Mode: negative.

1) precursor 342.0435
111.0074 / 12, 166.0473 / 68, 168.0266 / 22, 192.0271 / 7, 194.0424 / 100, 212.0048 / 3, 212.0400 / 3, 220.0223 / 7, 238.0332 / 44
C11H13NNaO10-; most likely C11H15NO10 as [M+Na-2H]-. No structure assigned. Another ion of the same compound would help confirm this. Confidence 0.93. Observed at 12.2 min. Collision energy 35.
Assigned peaks: 111.0074: C3H4NaO3-; 192.0271: C7H7NNaO4-; 194.0424: C7H9NNaO4-; 220.0223: C8H7NNaO5-; 238.0332: C8H9NNaO6-

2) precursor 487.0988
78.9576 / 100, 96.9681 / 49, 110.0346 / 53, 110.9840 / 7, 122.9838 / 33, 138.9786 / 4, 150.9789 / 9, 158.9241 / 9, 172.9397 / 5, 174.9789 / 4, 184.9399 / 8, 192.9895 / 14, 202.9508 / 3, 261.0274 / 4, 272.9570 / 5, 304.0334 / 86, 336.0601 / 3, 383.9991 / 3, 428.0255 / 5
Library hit: Citicoline; C14H26N4O11P2; [M-H]-; C[N+](C)(C)CCOP(=O)([O-])OP(=O)(O)OCC1OC(n2ccc(N)nc2=O)C(O)C1O. Stereochemistry is not determined. Observed at 8.5 min. Collision energy 35.
Assigned peaks: 192.9895: C3H4N3O5P-•; 272.9570: C5H7O9P2-; 383.9991: C9H12N3O10P2-; 428.0255: C11H16N3O11P2- (loss of C3H9N)

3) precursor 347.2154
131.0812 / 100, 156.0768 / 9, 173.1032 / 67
Ion formula C12H27N8O4-; adduct and structure open. Confidence 1.00. Observed at 12.8 min. Collision energy 35.

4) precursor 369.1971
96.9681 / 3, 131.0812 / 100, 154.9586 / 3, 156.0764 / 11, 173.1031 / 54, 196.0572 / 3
Ion formula C12H26N8NaO4-; adduct and structure open. Another ion of the same compound would help confirm this. Confidence 0.98. Observed at 12.8 min. Collision energy 35.

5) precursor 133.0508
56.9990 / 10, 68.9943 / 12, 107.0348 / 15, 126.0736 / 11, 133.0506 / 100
Ion formula C5H9O4-; adduct and structure open. Confidence 0.92. Observed at 24.6 min. Collision energy 35.
Assigned peaks: 56.9990: C2HO2- (loss of C3H8O2); 107.0348: C3H7O4- (loss of C2H2); 133.0506: C5H9O4- (precursor)

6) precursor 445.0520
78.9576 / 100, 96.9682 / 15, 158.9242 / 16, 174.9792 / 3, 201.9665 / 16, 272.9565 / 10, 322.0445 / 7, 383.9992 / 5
Neutral formula C11H20N4O11P2 ([M-H]-); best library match Cdp-ethanolamine, SMILES NCCOP(=O)(O)OP(=O)(O)OCC1OC(n2ccc(N)nc2=O)C(O)C1O. Observed at 9.4 min. Collision energy 35.
Assigned peaks: 272.9565: C5H7O9P2-; 383.9992: C9H12N3O10P2- (loss of C2H7NO)

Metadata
Organism or sample type: Mus musculus
MS platform: Thermo Q Exactive Orbitrap
Preparation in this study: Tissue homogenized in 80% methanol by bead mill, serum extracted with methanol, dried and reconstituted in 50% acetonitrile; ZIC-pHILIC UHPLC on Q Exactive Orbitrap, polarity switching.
Run details: health: normal pregnancy (euglycemic); time: embryonic day 15; material: fetal brain; genotype: wild type dam; treatment: 13C-glucose infusion of dam for 3 hours
Project: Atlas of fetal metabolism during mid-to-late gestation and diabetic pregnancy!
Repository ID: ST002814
